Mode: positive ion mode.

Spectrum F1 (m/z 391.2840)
355.2639 <100> <C24H35O2+>
159.1167 <85> <C12H15+>
133.1004 <44> <C10H13+>
145.1016 <32> <C11H13+>
199.1483 <29> <C15H19+>
147.1173 <28> <C11H15+>
213.1633 <26> <C16H21+>
105.0683 <25> <C8H9+>
161.1310 <22> <C12H17+>
337.2514 <20> <C24H33O+>
356.2654 <19>
227.1795 <19> <C17H23+>
135.1173 <18> <C10H15+>
119.0840 <16> <C9H11+>
Interpretation: C24H39O4+; most likely C24H38O4 as [M+H]+. No structure assigned. Class: Steroids and steroid derivatives. Estimated probability 0.81. Retention time: 5.0 min.
Chance of each structure: CC(CCC(=O)O)C1CCC2C3CC(=O)C4CC(O)CCC4(C)C3CCC12C as [M+H]+ 0.16; 3beta,7beta-Dihydroxychol-5-en-24-oic Acid, CC(CCC(=O)O)C1CCC2C3C(O)C=C4CC(O)CCC4(C)C3CCC12C as [M+H]+ 0.06; Muricholic acid, CC(CCC(=O)O)C1CCC2C3C(O)C(O)C4CC(O)CCC4(C)C3CCC12C as [M+H-H2O]+ 0.04; 12alpha-hydroxy-3-oxo-5beta-cholan-24-oate, CC(CCC(=O)O)C1CCC2C3CCC4CC(=O)CCC4(C)C3CC(O)C12C as [M+H]+ 0.04; other 0.70

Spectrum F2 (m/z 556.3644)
166.0853 <100> <C9H12NO2+>
120.0803 <49> <C8H10N+>
337.2512 <49> <C24H33O+>
520.3448 <23>
319.2430 <17> <C24H31+>
167.0894 <16>
355.2635 <15> <C24H35O2+>
161.1325 <12> <C12H17+>
182.0826 <9>
136.0781 <9>
502.3358 <8>
503.3285 <8>
121.0892 <8>
248.1311 <7>
Interpretation: [M+H]+ of C33H49NO6: Phe-CA, CC(CCC(=O)NC(Cc1ccccc1)C(=O)O)C1CCC2C3C(O)CC4CC(O)CCC4(C)C3CC(O)C12C, or an isomer much like it. Class: Steroids and steroid derivatives. Estimated probability 0.92. Retention time: 5.1 min.
Chance of each structure for C33H49NO6 [M+H]+: Phe-CA, CC(CCC(=O)NC(Cc1ccccc1)C(=O)O)C1CCC2C3C(O)CC4CC(O)CCC4(C)C3CC(O)C12C 0.10; Phe-gMCA, CC(CCC(=O)NC(Cc1ccccc1)C(=O)O)C1CCC2C3C(O)C(O)C4CC(O)CCC4(C)C3CCC12C (in silico) 0.03; other 0.87

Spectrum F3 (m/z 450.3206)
414.3000 <100> <C26H40NO3+>
339.2686 <76> <C24H35O+>
321.2587 <50> <C24H33+>
229.1589 <27> <C16H21O+>
147.1156 <26> <C11H15+>
215.1801 <24> <C16H23+>
415.3030 <23>
201.1625 <22> <C15H21+>
187.1467 <20> <C14H19+>
243.1743 <18> <C17H23O+>
159.1168 <17> <C12H15+>
211.1498 <16>
149.1322 <15> <C11H17+>
340.2721 <15>
Interpretation: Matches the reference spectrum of glycodeoxycholic acid. Formula C26H43NO5, ion [M+H]+, structure CC(CCC(=O)NCC(=O)O)C1CCC2C3CCC4CC(O)CCC4(C)C3CC(O)C12C. Class: Lipids and lipid-like molecules / Steroids and steroid derivatives. Retention time: 5.4 min.

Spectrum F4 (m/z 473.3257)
185.1315 <100> <C14H17+>
187.1469 <98> <C14H19+>
191.1431 <73> <C13H19O+>
149.0957 <73> <C10H13O+>
233.1523 <63> <C15H21O2+>
217.1578 <60> <C15H21O+>
199.1490 <59> <C15H19+>
161.1309 <50> <C12H17+>
147.1158 <49> <C11H15+>
173.1318 <48> <C13H17+>
409.3079 <44> <C28H41O2+>
175.1481 <43> <C13H19+>
149.1315 <43> <C11H17+>
455.3117 <42> <C29H43O4+>
Interpretation: C29H45O5+; most likely C29H44O5 as [M+H]+. No structure assigned. Estimated probability 0.90. Retention time: 5.2 min.

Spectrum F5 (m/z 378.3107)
305.2946 <100> <C20H37N2+>
332.3051 <46> <C21H38N3+>
378.3102 <42> <C22H40N3O2+ (precursor)>
306.3004 <16>
334.3288 <12>
333.3094 <12>
335.3243 <7>
95.0610 <6> <C5H7N2+>
307.3002 <5>
240.2696 <5> <C16H34N+>
303.2753 <5>
122.0721 <4>
119.0587 <2>
135.0943 <2>
Interpretation: C22H40N3O2+; most likely C22H39N3O2 as [M+H]+. No structure assigned. Class: Carboxylic acids and derivatives. Estimated probability 0.92. Retention time: 5.6 min.
Chance of each structure for C22H39N3O2 [M+H]+: CCCCCCCCCCCCCCCC1NC(C(=O)O)Cc2[nH]cnc21 (in silico) 0.19; other 0.81

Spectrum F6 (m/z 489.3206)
173.1329 <100> <C13H17+>
187.1478 <88> <C14H19+>
175.1484 <55> <C13H19+>
107.0856 <53> <C8H11+>
407.2899 <45>
133.1021 <44>
191.1430 <43> <C13H19O+>
425.3044 <42> <C28H41O3+>
199.1481 <40> <C15H19+>
219.1429 <39>
145.1003 <39> <C11H13+>
159.1168 <39> <C12H15+>
161.1336 <35>
121.1011 <34> <C9H13+>
Interpretation: C29H45O6+; most likely C29H44O6 as [M+H]+. No structure assigned. Estimated probability 0.76. Retention time: 4.9 min.
Chance of each structure for C29H44O6 [M+H]+: CC1(C)CCC2(C(=O)O)CCC3=C(CCC4C3(C)CCC3C4(C)CC(O)C(O)C3(C)C(=O)O)C2C1 0.16; other 0.84

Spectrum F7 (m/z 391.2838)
355.2621 <100> <C24H35O2+>
201.1644 <92> <C15H21+>
215.1803 <91> <C16H23+>
309.2573 <74> <C23H33+>
147.1154 <73> <C11H15+>
199.1479 <66> <C15H19+>
161.1324 <66> <C12H17+>
145.1006 <60> <C11H13+>
337.2524 <59> <C24H33O+>
327.2698 <55> <C23H35O+>
159.1166 <50> <C12H15+>
187.1466 <48> <C14H19+>
173.1321 <48> <C13H17+>
213.1628 <47> <C16H21+>
Interpretation: Putatively 12-Ketolithocholic acid (C24H38O4, [M+H]+): CC(CCC(=O)O)C1CCC2C3CCC4CC(O)CCC4(C)C3CC(=O)C12C. Belongs to Lipids and lipid-like molecules > Steroids and steroid derivatives. Retention time: 5.5 min.

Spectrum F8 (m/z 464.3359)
339.2680 <100> <C24H35O+>
428.3126 <84> <C27H42NO3+>
321.2566 <73> <C24H33+>
161.1318 <36> <C12H17+>
147.1143 <33>
213.1632 <31> <C16H21+>
429.3163 <29>
201.1653 <29>
340.2743 <29>
145.1009 <28> <C11H13+>
172.0958 <26> <C8H14NO3+>
243.1753 <26> <C17H23O+>
211.1468 <25> <C16H19+>
297.2196 <22>
Interpretation: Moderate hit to Ala-DCA, CC(NC(=O)CCC(C)C1CCC2C3CCC4CC(O)CCC4(C)C3CC(O)C12C)C(=O)O; C27H45NO5 as [M+H]+. The formula is firmer than the structure. The spectrum does not separate it from CC(CCC(=O)N(C)CC(=O)O)C1CCC2C3CCC4CC(O)CCC4(C)C3CC(O)C12C. Retention time: 5.6 min.

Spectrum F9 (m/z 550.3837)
497.3360 <100> <C30H45N2O4+>
339.2683 <34> <C24H35O+>
498.3393 <33>
159.0774 <21> <C9H9N3+•>
471.3585 <19> <C29H47N2O3+>
321.2612 <14>
515.3528 <10>
340.2731 <8>
499.3419 <7>
211.1468 <7> <C16H19+>
514.3657 <6> <C30H48N3O4+>
176.1023 <6> <C6H14N3O3+>
532.3766 <6> <C30H50N3O5+>
215.1801 <5> <C16H23+>
Interpretation: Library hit: Citrulline-DCA; C30H51N3O6; [M+H]+; CC(CCC(=O)NC(CCCNC(N)=O)C(=O)O)C1CCC2C3CCC4CC(O)CCC4(C)C3CC(O)C12C. The isomer Citrulline-UDCA (CC(CCC(=O)NC(CCCNC(N)=O)C(=O)O)C1CCC2C3C(O)CC4CC(O)CCC4(C)C3CCC12C) fits about as well. Retention time: 5.1 min.

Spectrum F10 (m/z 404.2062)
105.0700 <100> <C8H9+>
121.0640 <71> <C8H9O+>
93.0687 <17> <C7H9+>
106.0707 <7>
147.0640 <6> <C6H11O4+>
122.0707 <5>
111.0404 <5>
103.0525 <4>
91.0533 <4> <C7H7+>
353.2592 <4>
103.0380 <4>
131.0865 <4>
119.0842 <3>
185.0095 <3>
Interpretation: C22H30NO6+; most likely C22H26O6 as [M+NH4]+. No structure assigned. Estimated probability 0.91. Retention time: 5.3 min.
Chance of each structure for C22H26O6 [M+NH4]+: Cc1ccc(C2OC3COC(c4ccc(C)cc4)OC3C(C(O)CO)O2)cc1 0.47; Cc1ccc(C2OCC(C(O)C(O)C3COC(c4ccc(C)cc4)O3)O2)cc1 0.09; Cc1ccccc1C1OC2COC(c3ccccc3C)OC2C(C(O)CO)O1 0.04; Cc1ccc(C2OCC(C3OC(c4ccc(C)cc4)OC3C(O)CO)O2)cc1 0.03; other 0.37

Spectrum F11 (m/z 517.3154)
175.1487 <100> <C13H19+>
173.1318 <66> <C13H17+>
187.1473 <62> <C14H19+>
435.2879 <57> <C29H39O3+>
425.3023 <52> <C28H41O3+>
407.2938 <48> <C28H39O2+>
453.2952 <47> <C29H41O4+>
191.1417 <41> <C13H19O+>
233.1534 <38> <C15H21O2+>
219.1375 <34> <C14H19O2+>
147.1160 <33> <C11H15+>
215.1436 <33> <C15H19O+>
145.1029 <27>
161.1339 <25>
Interpretation: C30H45O7+; most likely C30H44O7 as [M+H]+. No structure assigned. Estimated probability 0.95. Retention time: 5.3 min.

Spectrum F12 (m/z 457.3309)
189.1626 <100> <C14H21+>
175.1471 <84> <C13H19+>
159.1162 <79> <C12H15+>
147.1165 <76> <C11H15+>
133.1010 <75> <C10H13+>
177.1628 <71> <C13H21+>
201.1639 <69> <C15H21+>
173.1319 <67> <C13H17+>
187.1484 <63> <C14H19+>
161.1327 <62> <C12H17+>
233.1514 <60> <C15H21O2+>
203.1786 <55> <C15H23+>
119.0852 <53> <C9H11+>
227.1804 <51> <C17H23+>
Interpretation: Ion formula C29H45O4+; adduct and structure open. Estimated probability 1.00. Retention time: 5.4 min.

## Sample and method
Sample origin: Mus musculus
MS platform: impact
Health: healthy
Method: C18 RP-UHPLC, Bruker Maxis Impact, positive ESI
Material: caecum tissue
Extract: methanol-water (1:1)
Title: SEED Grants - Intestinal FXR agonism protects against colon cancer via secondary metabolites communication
